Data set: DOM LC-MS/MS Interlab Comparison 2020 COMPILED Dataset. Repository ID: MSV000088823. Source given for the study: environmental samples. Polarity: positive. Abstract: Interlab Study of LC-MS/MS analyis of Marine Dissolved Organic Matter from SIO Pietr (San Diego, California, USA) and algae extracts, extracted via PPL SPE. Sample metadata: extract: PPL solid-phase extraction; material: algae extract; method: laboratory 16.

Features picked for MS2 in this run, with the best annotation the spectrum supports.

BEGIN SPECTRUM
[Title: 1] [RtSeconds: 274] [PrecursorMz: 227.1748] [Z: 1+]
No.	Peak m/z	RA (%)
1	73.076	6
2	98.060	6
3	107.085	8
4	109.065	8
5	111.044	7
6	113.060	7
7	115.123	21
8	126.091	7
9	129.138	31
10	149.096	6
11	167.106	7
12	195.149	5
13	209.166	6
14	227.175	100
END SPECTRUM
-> Ion formula probably C12H23N2O2+.
Peaks:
- m/z 227.175 C12H23N2O2+ (precursor)
- m/z 195.149 C11H19N2O+ loss of CH4O
- m/z 167.106 C10H15O2+ loss of C2H8N2
- m/z 149.096 C10H13O+ loss of C2H10N2O
- m/z 129.138 C7H17N2+ loss of C5H6O2
- m/z 126.091 C7H12NO+
- m/z 115.123 C6H15N2+
- m/z 113.060 C6H9O2+
- m/z 111.044 C6H7O2+
- m/z 109.065 C7H9O+
- m/z 107.085 C8H11+
- m/z 98.060 C5H8NO+
- m/z 73.076 C3H9N2+

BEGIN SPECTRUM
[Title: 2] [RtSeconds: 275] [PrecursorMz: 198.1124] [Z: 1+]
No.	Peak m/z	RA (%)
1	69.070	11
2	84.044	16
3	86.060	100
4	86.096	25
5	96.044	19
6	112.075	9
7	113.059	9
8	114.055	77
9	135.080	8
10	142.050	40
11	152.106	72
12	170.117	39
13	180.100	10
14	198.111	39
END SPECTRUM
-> The ion is C10H16NO3+.
Peaks:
- m/z 198.111 C10H16NO3+ (precursor)
- m/z 170.117 C9H16NO2+ loss of CO
- m/z 152.106 C9H14NO+ loss of CH2O2
- m/z 142.050 C6H8NO3+ loss of C4H8
- m/z 135.080 C9H11O+ loss of CH5NO2
- m/z 114.055 C5H8NO2+ loss of C5H8O
- m/z 113.059 C6H9O2+ loss of C4H7NO
- m/z 112.075 C6H10NO+ loss of C4H6O2
- m/z 96.044 C5H6NO+
- m/z 86.096 C5H12N+
- m/z 86.060 C4H8NO+
- m/z 84.044 C4H6NO+
- m/z 69.070 C5H9+

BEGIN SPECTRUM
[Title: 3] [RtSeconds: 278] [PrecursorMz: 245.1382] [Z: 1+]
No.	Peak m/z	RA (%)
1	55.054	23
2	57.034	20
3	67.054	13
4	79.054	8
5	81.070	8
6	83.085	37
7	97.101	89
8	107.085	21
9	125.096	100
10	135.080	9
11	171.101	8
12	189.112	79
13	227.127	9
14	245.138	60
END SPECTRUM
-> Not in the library, but it fragments like Diethyl 2-methyl-3-oxosuccinate (CCOC(=O)C(=O)C(C)C(=O)OCC) offset by +42.0470 = +C3H6. Likely C12H20O5, observed as [M+H]+. The link is tentative.
Peaks:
- m/z 245.138 C12H21O5+ (precursor)
- m/z 189.112 C9H17O4+ loss of C3H4O
- m/z 171.101 C9H15O3+ loss of C3H6O2
- m/z 135.080 C9H11O+
- m/z 125.096 C8H13O+
- m/z 107.085 C8H11+
- m/z 97.101 C7H13+
- m/z 83.085 C6H11+
- m/z 81.070 C6H9+
- m/z 79.054 C6H7+
- m/z 67.054 C5H7+
- m/z 57.034 C3H5O+
- m/z 55.054 C4H7+

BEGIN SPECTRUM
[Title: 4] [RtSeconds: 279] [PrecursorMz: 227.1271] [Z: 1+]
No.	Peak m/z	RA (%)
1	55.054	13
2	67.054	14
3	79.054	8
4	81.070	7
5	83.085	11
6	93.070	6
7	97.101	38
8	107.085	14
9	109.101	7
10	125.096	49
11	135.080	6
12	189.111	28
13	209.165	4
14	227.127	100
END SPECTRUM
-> The ion is C12H19O4+.
Peaks:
- m/z 227.127 C12H19O4+ (precursor)
- m/z 189.111 C9H17O4+ loss of C3H2
- m/z 135.080 C9H11O+ loss of C3H8O3
- m/z 125.096 C8H13O+
- m/z 109.101 C8H13+
- m/z 107.085 C8H11+
- m/z 97.101 C7H13+
- m/z 93.070 C7H9+
- m/z 83.085 C6H11+
- m/z 81.070 C6H9+
- m/z 79.054 C6H7+
- m/z 67.054 C5H7+
- m/z 55.054 C4H7+

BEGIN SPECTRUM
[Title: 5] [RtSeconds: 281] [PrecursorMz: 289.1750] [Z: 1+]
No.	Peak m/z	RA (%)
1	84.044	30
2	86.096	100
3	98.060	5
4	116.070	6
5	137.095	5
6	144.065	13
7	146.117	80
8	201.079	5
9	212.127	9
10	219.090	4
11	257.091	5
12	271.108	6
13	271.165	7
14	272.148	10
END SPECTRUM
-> Ion C13H25N2O5+, likely [M+H]+ of C13H24N2O5; structure open. Likely class: Carboxylic acids and derivatives.
Ranked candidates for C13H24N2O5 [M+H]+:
- COC(=O)C(N)CCC(=O)NC(CC(C)C)C(=O)OC (in silico) (0.13)
- none of these (0.87)
Peaks:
- m/z 272.148 C13H22NO5+ loss of NH3
- m/z 271.165 C13H23N2O4+ loss of H2O
- m/z 212.127 C11H18NO3+ loss of C2H7NO2
- m/z 146.117 C7H16NO2+
- m/z 144.065 C6H10NO3+
- m/z 137.095 C9H13O+
- m/z 116.070 C5H10NO2+
- m/z 98.060 C5H8NO+
- m/z 86.096 C5H12N+
- m/z 84.044 C4H6NO+

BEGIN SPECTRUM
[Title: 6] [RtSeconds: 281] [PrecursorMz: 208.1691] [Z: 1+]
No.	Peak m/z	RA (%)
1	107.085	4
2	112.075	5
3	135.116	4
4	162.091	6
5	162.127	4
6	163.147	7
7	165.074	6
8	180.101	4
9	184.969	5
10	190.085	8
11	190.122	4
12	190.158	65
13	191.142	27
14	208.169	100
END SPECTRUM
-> Ion C13H22NO+, likely [M+H]+ of C13H21NO; structure open.
Peaks:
- m/z 208.169 C13H22NO+ (precursor)
- m/z 191.142 C13H19O+ loss of NH3
- m/z 190.158 C13H20N+ loss of H2O
- m/z 163.147 C12H19+ loss of CH3NO
- m/z 162.127 C11H16N+ loss of C2H6O
- m/z 135.116 C10H15+ loss of C3H7NO
- m/z 112.075 C6H10NO+ loss of C7H12
- m/z 107.085 C8H11+

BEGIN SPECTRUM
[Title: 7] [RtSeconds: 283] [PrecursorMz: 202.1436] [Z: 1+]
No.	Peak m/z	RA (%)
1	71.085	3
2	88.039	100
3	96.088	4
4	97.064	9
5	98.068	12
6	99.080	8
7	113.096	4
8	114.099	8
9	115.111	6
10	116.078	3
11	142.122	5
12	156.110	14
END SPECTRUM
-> Ion C10H20NO3+, likely [M+H]+ of C10H19NO3; structure open.
Peaks:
- m/z 142.122 C8H16NO+ loss of C2H4O2
- m/z 115.111 C7H15O+ loss of C3H5NO2
- m/z 99.080 C6H11O+
- m/z 97.064 C6H9O+
- m/z 88.039 C3H6NO2+

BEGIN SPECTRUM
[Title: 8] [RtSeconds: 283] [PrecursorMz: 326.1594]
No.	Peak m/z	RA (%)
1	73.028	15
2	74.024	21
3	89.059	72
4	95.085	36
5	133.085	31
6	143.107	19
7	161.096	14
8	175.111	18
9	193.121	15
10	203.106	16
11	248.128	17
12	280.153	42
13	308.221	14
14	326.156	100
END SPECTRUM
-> Unknown.

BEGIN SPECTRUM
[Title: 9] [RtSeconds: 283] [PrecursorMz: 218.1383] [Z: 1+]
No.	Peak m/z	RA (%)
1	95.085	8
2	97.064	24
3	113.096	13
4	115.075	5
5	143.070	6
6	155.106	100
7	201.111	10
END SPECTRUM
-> The ion is C10H20NO4+.
Peaks:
- m/z 201.111 C10H17O4+ loss of NH3
- m/z 155.106 C9H15O2+ loss of CH5NO2
- m/z 143.070 C7H11O3+ loss of C3H9NO
- m/z 115.075 C6H11O2+
- m/z 113.096 C7H13O+
- m/z 97.064 C6H9O+
- m/z 95.085 C7H11+

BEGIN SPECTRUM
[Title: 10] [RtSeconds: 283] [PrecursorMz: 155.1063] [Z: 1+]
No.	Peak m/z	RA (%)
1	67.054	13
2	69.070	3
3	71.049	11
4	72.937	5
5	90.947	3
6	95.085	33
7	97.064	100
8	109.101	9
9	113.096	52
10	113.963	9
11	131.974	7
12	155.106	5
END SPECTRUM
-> The ion is C9H15O2+.
Peaks:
- m/z 155.106 C9H15O2+ (precursor)
- m/z 113.096 C7H13O+ loss of C2H2O
- m/z 109.101 C8H13+ loss of CH2O2
- m/z 97.064 C6H9O+ loss of C3H6O
- m/z 95.085 C7H11+ loss of C2H4O2
- m/z 71.049 C4H7O+ loss of C5H8O
- m/z 67.054 C5H7+ loss of C4H8O2

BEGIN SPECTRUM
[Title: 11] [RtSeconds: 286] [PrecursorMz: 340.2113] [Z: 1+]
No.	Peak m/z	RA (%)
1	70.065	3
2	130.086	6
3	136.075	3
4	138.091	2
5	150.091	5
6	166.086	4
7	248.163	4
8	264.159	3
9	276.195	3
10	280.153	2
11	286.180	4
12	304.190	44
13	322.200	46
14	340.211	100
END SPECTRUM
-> The ion is C18H30NO5+.
Peaks:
- m/z 340.211 C18H30NO5+ (precursor)
- m/z 322.200 C18H28NO4+ loss of H2O
- m/z 304.190 C18H26NO3+ loss of 2 H2O
- m/z 286.180 C18H24NO2+ loss of 3 H2O
- m/z 280.153 C15H22NO4+ loss of C3H8O
- m/z 276.195 C17H26NO2+ loss of CH2O2 + H2O
- m/z 264.159 C15H22NO3+ loss of C3H8O2
- m/z 248.163 C15H22NO2+ loss of C3H8O3
- m/z 166.086 C9H12NO2+
- m/z 150.091 C9H12NO+
- m/z 138.091 C8H12NO+
- m/z 136.075 C8H10NO+
- m/z 130.086 C6H12NO2+
- m/z 70.065 C4H8N+

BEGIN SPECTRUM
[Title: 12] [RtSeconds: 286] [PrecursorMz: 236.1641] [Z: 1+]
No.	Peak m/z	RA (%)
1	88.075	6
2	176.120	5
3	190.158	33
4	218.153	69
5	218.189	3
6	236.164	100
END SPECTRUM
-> Ion C14H22NO2+, likely [M+H]+ of C14H21NO2; structure open.
Peaks:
- m/z 236.164 C14H22NO2+ (precursor)
- m/z 218.153 C14H20NO+ loss of H2O
- m/z 190.158 C13H20N+ loss of CH2O2
- m/z 88.075 C4H10NO+

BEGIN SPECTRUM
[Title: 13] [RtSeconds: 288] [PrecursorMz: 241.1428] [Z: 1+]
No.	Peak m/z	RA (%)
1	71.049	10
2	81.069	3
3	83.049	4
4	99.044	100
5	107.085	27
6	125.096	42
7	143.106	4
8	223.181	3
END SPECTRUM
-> Ion C13H21O4+, likely [M+H]+ of C13H20O4; structure open.
Ranked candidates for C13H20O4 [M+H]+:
- 6,6-dimethylundecane-2,5,7,10-tetrone, CC(=O)CCC(=O)C(C)(C)C(=O)CCC(C)=O (in silico) (0.13)
- tridecane-2,5,9,12-tetrone, CC(=O)CCC(=O)CCCC(=O)CCC(C)=O (0.08)
- CC12CCC3(OO1)C(C)(C)CCC(=O)C3(C)O2 (0.03)
- none of these (0.76)
Peaks:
- m/z 143.106 C8H15O2+ loss of C5H6O2
- m/z 125.096 C8H13O+
- m/z 107.085 C8H11+
- m/z 99.044 C5H7O2+
- m/z 71.049 C4H7O+

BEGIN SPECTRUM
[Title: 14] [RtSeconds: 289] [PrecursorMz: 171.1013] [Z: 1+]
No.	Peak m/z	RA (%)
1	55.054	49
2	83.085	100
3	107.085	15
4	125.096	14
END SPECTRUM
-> The ion is C9H15O3+.
Peaks:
- m/z 125.096 C8H13O+ loss of CH2O2
- m/z 107.085 C8H11+ loss of CH2O2 + H2O
- m/z 83.085 C6H11+ loss of C3H4O3
- m/z 55.054 C4H7+

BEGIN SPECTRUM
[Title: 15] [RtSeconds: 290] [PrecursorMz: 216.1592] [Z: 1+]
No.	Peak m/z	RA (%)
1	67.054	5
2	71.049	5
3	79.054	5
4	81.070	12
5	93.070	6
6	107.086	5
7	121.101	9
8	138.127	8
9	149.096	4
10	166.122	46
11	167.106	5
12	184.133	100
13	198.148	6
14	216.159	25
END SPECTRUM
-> Ion C11H22NO3+, likely [M+H]+ of C11H21NO3; structure open.
Peaks:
- m/z 216.159 C11H22NO3+ (precursor)
- m/z 198.148 C11H20NO2+ loss of H2O
- m/z 184.133 C10H18NO2+ loss of CH4O
- m/z 167.106 C10H15O2+ loss of CH7NO
- m/z 166.122 C10H16NO+ loss of CH6O2
- m/z 149.096 C10H13O+ loss of CH9NO2
- m/z 138.127 C9H16N+ loss of C2H6O3
- m/z 121.101 C9H13+ loss of C2H9NO3
- m/z 107.086 C8H11+
- m/z 93.070 C7H9+
- m/z 81.070 C6H9+
- m/z 79.054 C6H7+
- m/z 71.049 C4H7O+
- m/z 67.054 C5H7+

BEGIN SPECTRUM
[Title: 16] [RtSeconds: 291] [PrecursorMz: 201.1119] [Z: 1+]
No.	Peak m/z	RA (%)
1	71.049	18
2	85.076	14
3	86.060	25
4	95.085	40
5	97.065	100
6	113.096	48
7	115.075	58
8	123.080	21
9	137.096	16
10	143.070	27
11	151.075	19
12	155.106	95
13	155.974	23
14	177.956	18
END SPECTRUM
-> The ion is C10H17O4+.
Peaks:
- m/z 155.106 C9H15O2+ loss of CH2O2
- m/z 151.075 C9H11O2+ loss of CH6O2
- m/z 143.070 C7H11O3+ loss of C3H6O
- m/z 137.096 C9H13O+ loss of CH2O2 + H2O
- m/z 123.080 C8H11O+ loss of C2H6O3
- m/z 115.075 C6H11O2+ loss of C4H6O2
- m/z 113.096 C7H13O+ loss of C3H4O3
- m/z 97.065 C6H9O+
- m/z 95.085 C7H11+
- m/z 71.049 C4H7O+

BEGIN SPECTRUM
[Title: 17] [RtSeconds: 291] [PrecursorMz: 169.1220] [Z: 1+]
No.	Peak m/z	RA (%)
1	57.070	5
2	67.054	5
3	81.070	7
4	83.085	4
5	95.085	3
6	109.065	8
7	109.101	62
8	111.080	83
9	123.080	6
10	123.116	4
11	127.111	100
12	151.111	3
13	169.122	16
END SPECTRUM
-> The ion is C10H17O2+.
Peaks:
- m/z 169.122 C10H17O2+ (precursor)
- m/z 127.111 C8H15O+ loss of C2H2O
- m/z 123.080 C8H11O+ loss of C2H6O
- m/z 111.080 C7H11O+ loss of C3H6O
- m/z 109.101 C8H13+ loss of C2H4O2
- m/z 109.065 C7H9O+ loss of C3H8O
- m/z 81.070 C6H9+ loss of C4H8O2
- m/z 67.054 C5H7+
- m/z 57.070 C4H9+

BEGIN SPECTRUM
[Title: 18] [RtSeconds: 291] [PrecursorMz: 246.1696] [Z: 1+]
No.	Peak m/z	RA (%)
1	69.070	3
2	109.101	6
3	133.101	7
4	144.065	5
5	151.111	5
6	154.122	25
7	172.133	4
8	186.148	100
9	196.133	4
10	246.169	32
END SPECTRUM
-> The ion is C12H24NO4+.
Peaks:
- m/z 246.169 C12H24NO4+ (precursor)
- m/z 186.148 C10H20NO2+ loss of C2H4O2
- m/z 154.122 C9H16NO+ loss of C3H8O3
- m/z 151.111 C10H15O+ loss of C2H9NO3
- m/z 144.065 C6H10NO3+
- m/z 133.101 C10H13+
- m/z 109.101 C8H13+

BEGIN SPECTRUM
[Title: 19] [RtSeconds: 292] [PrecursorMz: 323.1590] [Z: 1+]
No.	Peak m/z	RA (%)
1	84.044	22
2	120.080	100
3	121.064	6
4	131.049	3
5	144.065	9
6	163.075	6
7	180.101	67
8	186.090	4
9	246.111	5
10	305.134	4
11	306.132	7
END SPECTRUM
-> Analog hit: 3-amino-4-((1-methoxy-1-oxo-3-phenylpropan-2-yl)amino)-2-oxobutanoic acid pentanoyl chloride | CCCCC(=O)NC(CNC(Cc1ccccc1)C(=O)OC)C(=O)C(=O)O | [M+H]+ | delta -56.0262 | -C3H4O. Likely C16H22N2O5, observed as [M+H]+. The scaffold is a hypothesis.
Peaks:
- m/z 180.101 C10H14NO2+
- m/z 163.075 C10H11O2+
- m/z 144.065 C6H10NO3+
- m/z 131.049 C9H7O+
- m/z 121.064 C8H9O+
- m/z 120.080 C8H10N+

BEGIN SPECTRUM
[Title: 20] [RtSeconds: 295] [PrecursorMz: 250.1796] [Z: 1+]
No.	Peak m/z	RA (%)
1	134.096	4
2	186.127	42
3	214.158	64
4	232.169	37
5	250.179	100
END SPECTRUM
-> Ion C15H24NO2+, likely [M+H]+ of C15H23NO2; structure open.
Peaks:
- m/z 250.179 C15H24NO2+ (precursor)
- m/z 232.169 C15H22NO+ loss of H2O
- m/z 214.158 C15H20N+ loss of 2 H2O
- m/z 186.127 C13H16N+ loss of C2H8O2
- m/z 134.096 C9H12N+

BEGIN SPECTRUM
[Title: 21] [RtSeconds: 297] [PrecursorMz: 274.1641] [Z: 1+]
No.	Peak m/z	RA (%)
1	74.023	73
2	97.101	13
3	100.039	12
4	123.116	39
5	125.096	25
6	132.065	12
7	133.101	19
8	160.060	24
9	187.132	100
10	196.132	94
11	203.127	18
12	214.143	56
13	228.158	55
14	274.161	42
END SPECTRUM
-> Ion C13H24NO5+, likely [M+H]+ of C13H23NO5; structure open.
Peaks:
- m/z 228.158 C12H22NO3+ loss of CH2O2
- m/z 214.143 C11H20NO3+ loss of C2H4O2
- m/z 203.127 C10H19O4+ loss of C3H5NO
- m/z 196.132 C11H18NO2+ loss of C2H6O3
- m/z 187.132 C10H19O3+ loss of C3H5NO2
- m/z 160.060 C6H10NO4+
- m/z 133.101 C10H13+
- m/z 132.065 C5H10NO3+
- m/z 125.096 C8H13O+
- m/z 123.116 C9H15+
- m/z 100.039 C4H6NO2+
- m/z 97.101 C7H13+
- m/z 74.023 C2H4NO2+

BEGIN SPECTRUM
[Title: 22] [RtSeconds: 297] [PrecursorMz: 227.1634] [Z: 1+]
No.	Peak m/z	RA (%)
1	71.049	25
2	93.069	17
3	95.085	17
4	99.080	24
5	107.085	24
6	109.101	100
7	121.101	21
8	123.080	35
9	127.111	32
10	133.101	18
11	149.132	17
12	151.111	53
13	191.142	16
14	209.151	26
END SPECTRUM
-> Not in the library, but it fragments like 7-methylidene-10-oxo-4-propan-2-ylundec-5-enoic acid (C=C(C=CC(CCC(=O)O)C(C)C)CCC(C)=O) offset by -26.0157 = -C2H2. That gives C13H22O3 ([M+H]+). The scaffold is a hypothesis.
Peaks:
- m/z 191.142 C13H19O+ loss of 2 H2O
- m/z 151.111 C10H15O+ loss of C3H8O2
- m/z 149.132 C11H17+ loss of C2H6O3
- m/z 133.101 C10H13+ loss of C3H10O3
- m/z 127.111 C8H15O+
- m/z 123.080 C8H11O+
- m/z 121.101 C9H13+
- m/z 109.101 C8H13+
- m/z 107.085 C8H11+
- m/z 95.085 C7H11+
- m/z 93.069 C7H9+
- m/z 71.049 C4H7O+

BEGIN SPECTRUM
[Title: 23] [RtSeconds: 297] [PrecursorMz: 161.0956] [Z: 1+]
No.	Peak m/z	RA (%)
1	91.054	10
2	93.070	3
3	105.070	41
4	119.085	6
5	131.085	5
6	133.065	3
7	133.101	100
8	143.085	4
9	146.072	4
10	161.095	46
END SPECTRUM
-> The ion is C11H13O+. May be an in-source fragment.
Peaks:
- m/z 161.095 C11H13O+ (precursor)
- m/z 143.085 C11H11+ loss of H2O
- m/z 133.101 C10H13+ loss of CO
- m/z 131.085 C10H11+ loss of CH2O
- m/z 119.085 C9H11+ loss of C2H2O
- m/z 105.070 C8H9+ loss of C3H4O
- m/z 91.054 C7H7+ loss of C4H6O

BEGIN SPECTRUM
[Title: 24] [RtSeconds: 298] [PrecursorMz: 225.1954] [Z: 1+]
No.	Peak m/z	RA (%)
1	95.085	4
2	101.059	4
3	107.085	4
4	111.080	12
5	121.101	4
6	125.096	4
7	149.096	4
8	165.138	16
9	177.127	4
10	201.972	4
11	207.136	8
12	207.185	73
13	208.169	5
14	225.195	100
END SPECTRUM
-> The ion is C13H25N2O+.
Peaks:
- m/z 225.195 C13H25N2O+ (precursor)
- m/z 208.169 C13H22NO+ loss of NH3
- m/z 207.185 C13H23N2+ loss of H2O
- m/z 165.138 C10H17N2+ loss of C3H8O
- m/z 125.096 C8H13O+
- m/z 121.101 C9H13+
- m/z 111.080 C7H11O+
- m/z 107.085 C8H11+
- m/z 95.085 C7H11+

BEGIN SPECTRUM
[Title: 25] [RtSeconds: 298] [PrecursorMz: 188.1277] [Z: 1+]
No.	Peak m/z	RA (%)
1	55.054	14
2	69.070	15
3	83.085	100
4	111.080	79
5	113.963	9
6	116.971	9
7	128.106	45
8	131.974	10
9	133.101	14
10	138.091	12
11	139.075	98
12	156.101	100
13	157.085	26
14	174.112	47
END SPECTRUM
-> Ion C9H18NO3+, likely [M+H]+ of C9H17NO3; structure open.
Ranked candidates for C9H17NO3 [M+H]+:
- methyl 8-amino-8-oxooctanoate, COC(=O)CCCCCCC(N)=O (0.18)
- 9-amino-9-oxononanoic acid, NC(=O)CCCCCCCC(=O)O (0.04)
- none of these (0.78)
Peaks:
- m/z 174.112 C8H16NO3+ loss of CH2
- m/z 157.085 C8H13O3+ loss of CH5N
- m/z 156.101 C8H14NO2+ loss of CH4O
- m/z 139.075 C8H11O2+ loss of CH7NO
- m/z 138.091 C8H12NO+ loss of CH6O2
- m/z 128.106 C7H14NO+ loss of C2H4O2
- m/z 111.080 C7H11O+ loss of C2H7NO2
- m/z 83.085 C6H11+
- m/z 69.070 C5H9+
- m/z 55.054 C4H7+

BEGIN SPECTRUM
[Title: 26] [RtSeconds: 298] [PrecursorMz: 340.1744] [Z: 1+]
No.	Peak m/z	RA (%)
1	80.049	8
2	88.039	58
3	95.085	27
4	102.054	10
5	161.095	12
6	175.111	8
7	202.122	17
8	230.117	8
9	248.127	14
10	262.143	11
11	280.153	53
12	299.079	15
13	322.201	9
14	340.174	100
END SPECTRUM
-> Ion C17H26NO6+, likely [M+H]+ of C17H25NO6; structure open.
Peaks:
- m/z 340.174 C17H26NO6+ (precursor)
- m/z 280.153 C15H22NO4+ loss of C2H4O2
- m/z 262.143 C15H20NO3+ loss of C2H6O3
- m/z 248.127 C14H18NO3+ loss of C3H8O3
- m/z 230.117 C14H16NO2+
- m/z 202.122 C13H16NO+
- m/z 175.111 C12H15O+
- m/z 161.095 C11H13O+
- m/z 102.054 C4H8NO2+
- m/z 95.085 C7H11+
- m/z 88.039 C3H6NO2+
- m/z 80.049 C5H6N+

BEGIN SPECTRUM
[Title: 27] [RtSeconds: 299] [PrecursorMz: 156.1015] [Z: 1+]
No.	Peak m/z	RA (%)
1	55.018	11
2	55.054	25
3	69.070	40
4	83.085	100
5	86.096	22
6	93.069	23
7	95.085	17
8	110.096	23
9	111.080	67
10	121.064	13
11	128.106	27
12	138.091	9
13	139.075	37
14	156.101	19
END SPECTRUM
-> The ion is C8H14NO2+.
Peaks:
- m/z 156.101 C8H14NO2+ (precursor)
- m/z 139.075 C8H11O2+ loss of NH3
- m/z 138.091 C8H12NO+ loss of H2O
- m/z 128.106 C7H14NO+ loss of CO
- m/z 121.064 C8H9O+ loss of H2O + NH3
- m/z 111.080 C7H11O+ loss of CH3NO
- m/z 110.096 C7H12N+ loss of CH2O2
- m/z 95.085 C7H11+ loss of CH3NO2
- m/z 93.069 C7H9+ loss of CH5NO2
- m/z 86.096 C5H12N+ loss of C3H2O2
- m/z 83.085 C6H11+ loss of C2H3NO2
- m/z 69.070 C5H9+ loss of C3H5NO2
- m/z 55.054 C4H7+
- m/z 55.018 C3H3O+

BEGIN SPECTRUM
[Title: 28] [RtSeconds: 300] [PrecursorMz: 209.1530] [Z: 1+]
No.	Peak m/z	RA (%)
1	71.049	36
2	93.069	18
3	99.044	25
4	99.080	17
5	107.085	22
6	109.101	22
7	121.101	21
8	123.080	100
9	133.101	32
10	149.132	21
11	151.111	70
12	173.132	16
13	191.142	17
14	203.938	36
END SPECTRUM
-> The ion is C13H21O2+.
Peaks:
- m/z 173.132 C13H17+ loss of 2 H2O
- m/z 151.111 C10H15O+ loss of C3H6O
- m/z 149.132 C11H17+ loss of C2H4O2
- m/z 133.101 C10H13+ loss of C3H8O2
- m/z 123.080 C8H11O+ loss of C5H10O
- m/z 121.101 C9H13+ loss of C4H8O2
- m/z 109.101 C8H13+
- m/z 107.085 C8H11+
- m/z 99.080 C6H11O+
- m/z 99.044 C5H7O2+
- m/z 93.069 C7H9+
- m/z 71.049 C4H7O+

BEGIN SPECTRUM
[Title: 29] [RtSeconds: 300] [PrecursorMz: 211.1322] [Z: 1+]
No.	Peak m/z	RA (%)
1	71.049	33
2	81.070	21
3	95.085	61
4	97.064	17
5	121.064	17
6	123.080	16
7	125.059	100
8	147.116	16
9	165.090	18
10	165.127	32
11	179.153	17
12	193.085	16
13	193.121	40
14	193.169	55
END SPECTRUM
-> The ion is C12H19O3+.
Ranked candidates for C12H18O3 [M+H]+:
- Pestatheranone A, CCCC(=O)CCCC1=C(C)C(=O)OC1 (0.15)
- none of these (0.85)
Peaks:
- m/z 193.121 C12H17O2+ loss of H2O
- m/z 165.127 C11H17O+ loss of CH2O2
- m/z 165.090 C10H13O2+ loss of C2H6O
- m/z 147.116 C11H15+ loss of CH2O2 + H2O
- m/z 125.059 C7H9O2+ loss of C5H10O
- m/z 123.080 C8H11O+ loss of C4H8O2
- m/z 121.064 C8H9O+ loss of C4H10O2
- m/z 97.064 C6H9O+
- m/z 95.085 C7H11+
- m/z 81.070 C6H9+
- m/z 71.049 C4H7O+

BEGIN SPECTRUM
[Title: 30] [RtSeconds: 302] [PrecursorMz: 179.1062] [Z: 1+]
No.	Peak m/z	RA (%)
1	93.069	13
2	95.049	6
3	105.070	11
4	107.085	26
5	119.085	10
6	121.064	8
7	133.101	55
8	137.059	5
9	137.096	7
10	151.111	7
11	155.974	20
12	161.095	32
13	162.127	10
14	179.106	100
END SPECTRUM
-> The ion is C11H15O2+.
Peaks:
- m/z 179.106 C11H15O2+ (precursor)
- m/z 161.095 C11H13O+ loss of H2O
- m/z 151.111 C10H15O+ loss of CO
- m/z 137.096 C9H13O+ loss of C2H2O
- m/z 137.059 C8H9O2+ loss of C3H6
- m/z 133.101 C10H13+ loss of CH2O2
- m/z 121.064 C8H9O+ loss of C3H6O
- m/z 119.085 C9H11+ loss of C2H4O2
- m/z 107.085 C8H11+ loss of C3H4O2
- m/z 105.070 C8H9+ loss of C3H6O2
- m/z 95.049 C6H7O+ loss of C5H8O
- m/z 93.069 C7H9+ loss of C4H6O2

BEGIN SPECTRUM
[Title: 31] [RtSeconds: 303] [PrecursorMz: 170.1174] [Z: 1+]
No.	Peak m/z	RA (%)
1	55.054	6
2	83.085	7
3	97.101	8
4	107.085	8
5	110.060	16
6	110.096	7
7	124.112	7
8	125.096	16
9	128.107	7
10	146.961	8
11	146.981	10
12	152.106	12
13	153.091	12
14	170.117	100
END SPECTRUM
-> The ion is C9H16NO2+.
Ranked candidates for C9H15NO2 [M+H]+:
- 5-pentanoylpyrrolidin-2-one, CCCCC(=O)C1CCC(=O)N1 (0.05)
- 5-(3-methylbutanoyl)pyrrolidin-2-one, CC(C)CC(=O)C1CCC(=O)N1 (0.05)
- none of these (0.90)
Peaks:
- m/z 170.117 C9H16NO2+ (precursor)
- m/z 153.091 C9H13O2+ loss of NH3
- m/z 152.106 C9H14NO+ loss of H2O
- m/z 128.107 C7H14NO+ loss of C2H2O
- m/z 125.096 C8H13O+ loss of CH3NO
- m/z 124.112 C8H14N+ loss of CH2O2
- m/z 110.096 C7H12N+ loss of C2H4O2
- m/z 110.060 C6H8NO+ loss of C3H8O
- m/z 107.085 C8H11+ loss of CH5NO2
- m/z 97.101 C7H13+ loss of C2H3NO2
- m/z 83.085 C6H11+ loss of C3H5NO2
- m/z 55.054 C4H7+

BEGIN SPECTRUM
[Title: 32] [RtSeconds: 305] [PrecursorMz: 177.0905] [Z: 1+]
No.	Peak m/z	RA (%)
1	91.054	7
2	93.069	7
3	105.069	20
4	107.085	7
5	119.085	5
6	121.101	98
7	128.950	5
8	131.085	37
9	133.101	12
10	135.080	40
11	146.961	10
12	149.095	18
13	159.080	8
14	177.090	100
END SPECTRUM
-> The ion is C11H13O2+.
Peaks:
- m/z 177.090 C11H13O2+ (precursor)
- m/z 159.080 C11H11O+ loss of H2O
- m/z 149.095 C10H13O+ loss of CO
- m/z 135.080 C9H11O+ loss of C2H2O
- m/z 133.101 C10H13+ loss of CO2
- m/z 131.085 C10H11+ loss of CH2O2
- m/z 121.101 C9H13+ loss of C2O2
- m/z 119.085 C9H11+ loss of C2H2O2
- m/z 107.085 C8H11+ loss of C3H2O2
- m/z 105.069 C8H9+ loss of C3H4O2
- m/z 93.069 C7H9+ loss of C4H4O2
- m/z 91.054 C7H7+ loss of C4H6O2

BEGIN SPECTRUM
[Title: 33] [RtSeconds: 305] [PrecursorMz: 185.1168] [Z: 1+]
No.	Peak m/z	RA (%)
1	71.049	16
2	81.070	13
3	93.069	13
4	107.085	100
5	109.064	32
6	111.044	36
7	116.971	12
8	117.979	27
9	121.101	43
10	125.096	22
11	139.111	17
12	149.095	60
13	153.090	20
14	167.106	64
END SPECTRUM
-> Ion C10H17O3+, likely [M+H]+ of C10H16O3; structure open.
Ranked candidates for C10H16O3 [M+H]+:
- 3-isopropenyl-6-oxoheptanoic acid, C=C(C)C(CCC(C)=O)CC(=O)O (0.16)
- CC(=O)CCCCC1CCC(=O)O1 (in silico) (0.08)
- none of these (0.76)
Peaks:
- m/z 167.106 C10H15O2+ loss of H2O
- m/z 153.090 C9H13O2+ loss of CH4O
- m/z 149.095 C10H13O+ loss of 2 H2O
- m/z 139.111 C9H15O+ loss of CH2O2
- m/z 125.096 C8H13O+ loss of C2H4O2
- m/z 121.101 C9H13+ loss of CH2O2 + H2O
- m/z 111.044 C6H7O2+ loss of C4H10O
- m/z 109.064 C7H9O+ loss of C3H8O2
- m/z 107.085 C8H11+ loss of C2H6O3
- m/z 93.069 C7H9+ loss of C3H8O3
- m/z 81.070 C6H9+
- m/z 71.049 C4H7O+
